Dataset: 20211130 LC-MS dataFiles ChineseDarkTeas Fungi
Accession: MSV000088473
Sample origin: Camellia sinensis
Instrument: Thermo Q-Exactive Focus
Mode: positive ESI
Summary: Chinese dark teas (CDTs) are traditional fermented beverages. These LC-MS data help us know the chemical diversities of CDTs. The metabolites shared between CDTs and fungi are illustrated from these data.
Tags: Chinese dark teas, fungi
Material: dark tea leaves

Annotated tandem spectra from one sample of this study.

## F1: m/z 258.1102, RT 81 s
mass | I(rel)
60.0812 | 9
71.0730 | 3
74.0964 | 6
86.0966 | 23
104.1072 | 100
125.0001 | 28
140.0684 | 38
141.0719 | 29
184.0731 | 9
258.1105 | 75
The ion is C8H21NO6P+. (p = 1.00).
Peak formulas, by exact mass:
  258.1105: C8H21NO6P+ precursor
  184.0731: C5H15NO4P+ (loss of C3H6O2)
  125.0001: C2H6O4P+
  104.1072: C5H14NO+
  86.0966: C5H12N+
  74.0964: C4H12N+
  60.0812: C3H10N+

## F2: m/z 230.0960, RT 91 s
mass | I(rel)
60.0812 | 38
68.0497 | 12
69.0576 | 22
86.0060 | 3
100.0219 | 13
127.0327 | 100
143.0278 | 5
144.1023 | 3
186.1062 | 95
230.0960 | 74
Level 2: Ergothioneine | C9H15N3O2S | [M+H]+ | C[N+](C)(C)C(Cc1c[nH]c(=S)[nH]1)C(=O)[O-].
Peak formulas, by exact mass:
  230.0960: C9H16N3O2S+ precursor
  186.1062: C8H16N3S+ (loss of CO2)
  143.0278: C5H7N2OS+ (loss of C4H9NO)
  127.0327: C5H7N2S+
  100.0219: C4H6NS+
  86.0060: C3H4NS+
  68.0497: C4H6N+
  60.0812: C3H10N+ protonated trimethylamine

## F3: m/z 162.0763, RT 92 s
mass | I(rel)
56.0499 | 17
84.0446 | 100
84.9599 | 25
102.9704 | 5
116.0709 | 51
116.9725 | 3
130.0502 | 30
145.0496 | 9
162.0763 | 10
Level 2: Glutamic acid gamma methyl ester | C6H11NO4 | [M+H]+ | COC(=O)CCC(N)C(=O)O.
Peak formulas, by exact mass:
  162.0763: C6H12NO4+ precursor
  145.0496: C6H9O4+ (loss of NH3)
  130.0502: C5H8NO3+ (loss of CH4O)
  116.0709: C5H10NO2+ (loss of CH2O2)
  84.0446: C4H6NO+ (loss of C2H6O3)
  56.0499: C3H6N+

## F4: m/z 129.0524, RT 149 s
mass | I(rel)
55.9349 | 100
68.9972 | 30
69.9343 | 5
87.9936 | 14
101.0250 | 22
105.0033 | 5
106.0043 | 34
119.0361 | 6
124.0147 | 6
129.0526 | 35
Not annotated.

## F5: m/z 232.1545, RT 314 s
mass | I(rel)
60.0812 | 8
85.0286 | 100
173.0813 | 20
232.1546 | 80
Level 3: CAR 4:0 | C11H21NO4 | [M+H]+.
Peak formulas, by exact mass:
  232.1546: C11H22NO4+ precursor
  173.0813: C8H13O4+ (loss of C3H9N)
  85.0286: C4H5O2+
  60.0812: C3H10N+

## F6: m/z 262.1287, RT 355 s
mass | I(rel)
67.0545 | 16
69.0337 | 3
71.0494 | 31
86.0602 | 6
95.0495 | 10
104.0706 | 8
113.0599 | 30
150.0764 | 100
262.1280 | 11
Formula C11H19NO6 ([M+H]+), rings plus double bonds: 3. No structure assigned.
Peak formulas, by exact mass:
  262.1280: C11H20NO6+ precursor
  150.0764: C5H12NO4+
  113.0599: C6H9O2+
  104.0706: C4H10NO2+
  95.0495: C6H7O+
  86.0602: C4H8NO+
  71.0494: C4H7O+
  67.0545: C5H7+

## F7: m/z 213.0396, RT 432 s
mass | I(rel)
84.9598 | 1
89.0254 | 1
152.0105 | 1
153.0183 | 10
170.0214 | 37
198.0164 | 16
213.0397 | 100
Best ion formula, uncertain: C9H9O6+. (p = 0.83).
Peak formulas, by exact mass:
  213.0397: C9H9O6+ precursor
  198.0164: C8H6O6+•
  170.0214: C7H6O5+•
  153.0183: C7H5O4+ (loss of C2H4O2)

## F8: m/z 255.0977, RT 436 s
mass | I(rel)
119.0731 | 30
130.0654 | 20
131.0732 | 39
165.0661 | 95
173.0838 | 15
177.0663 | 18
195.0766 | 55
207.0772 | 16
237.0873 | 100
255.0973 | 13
The ion is C11H15N2O5+. Likely class: Benzene and substituted derivatives. (p = 1.00).
Peak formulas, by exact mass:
  255.0973: C11H15N2O5+ precursor
  237.0873: C11H13N2O4+ (loss of H2O)
  207.0772: C10H11N2O3+ (loss of CH4O2)
  195.0766: C9H11N2O3+ (loss of C2H4O2)
  177.0663: C9H9N2O2+ (loss of C2H6O3)
  165.0661: C8H9N2O2+ (loss of C3H6O3)
  131.0732: C9H9N+•
  130.0654: C9H8N+
  119.0731: C8H9N+•

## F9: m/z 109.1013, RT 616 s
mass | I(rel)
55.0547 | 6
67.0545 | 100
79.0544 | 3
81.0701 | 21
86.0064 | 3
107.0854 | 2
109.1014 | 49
The ion is C8H13+. (p = 1.00).
Peak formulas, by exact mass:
  109.1014: C8H13+ precursor
  81.0701: C6H9+ (loss of C2H4)
  67.0545: C5H7+ (loss of C3H6)
  55.0547: C4H7+ (loss of C4H6)

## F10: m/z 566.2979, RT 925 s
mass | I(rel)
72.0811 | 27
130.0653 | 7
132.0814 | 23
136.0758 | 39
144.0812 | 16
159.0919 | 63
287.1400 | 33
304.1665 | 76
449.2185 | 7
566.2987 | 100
Ion C30H40N5O6+, likely [M+H]+ of C30H39N5O6; structure open. Likely class: Polypeptides. (p = 0.97).
Structure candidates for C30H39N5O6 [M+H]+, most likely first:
  CC(C)C(N)C(=O)NC(Cc1ccc(O)cc1)C(=O)NC(Cc1c[nH]c2ccccc12)C(=O)NC(C(=O)O)C(C)C (in silico): 0.19
  other: 0.81
Peak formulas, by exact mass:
  566.2987: C30H40N5O6+ precursor
  449.2185: C25H29N4O4+
  304.1665: C16H22N3O3+
  287.1400: C16H19N2O3+
  159.0919: C10H11N2+
  144.0812: C10H10N+
  136.0758: C8H10NO+
  132.0814: C9H10N+
  130.0653: C9H8N+
  72.0811: C4H10N+

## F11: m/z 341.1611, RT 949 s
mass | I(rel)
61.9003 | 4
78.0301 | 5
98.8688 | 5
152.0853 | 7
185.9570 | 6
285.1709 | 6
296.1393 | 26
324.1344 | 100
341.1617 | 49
Ion C18H21N4O3+, likely [M+H]+ of C18H20N4O3; structure open. (p = 0.71).
Peak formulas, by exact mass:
  341.1617: C18H21N4O3+ precursor
  324.1344: C18H18N3O3+ (loss of NH3)
  296.1393: C17H18N3O2+ (loss of CH3NO)
  285.1709: C16H21N4O+ (loss of C2O2)

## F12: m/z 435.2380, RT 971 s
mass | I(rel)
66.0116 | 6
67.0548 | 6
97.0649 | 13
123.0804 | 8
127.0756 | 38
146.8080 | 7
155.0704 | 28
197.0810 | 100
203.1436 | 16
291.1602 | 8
The ion is C24H35O7+. (p = 1.00).
Peak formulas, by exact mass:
  291.1602: C17H23O4+
  203.1436: C14H19O+
  197.0810: C10H13O4+
  155.0704: C8H11O3+
  127.0756: C7H11O2+
  123.0804: C8H11O+
  97.0649: C6H9O+
  67.0548: C5H7+
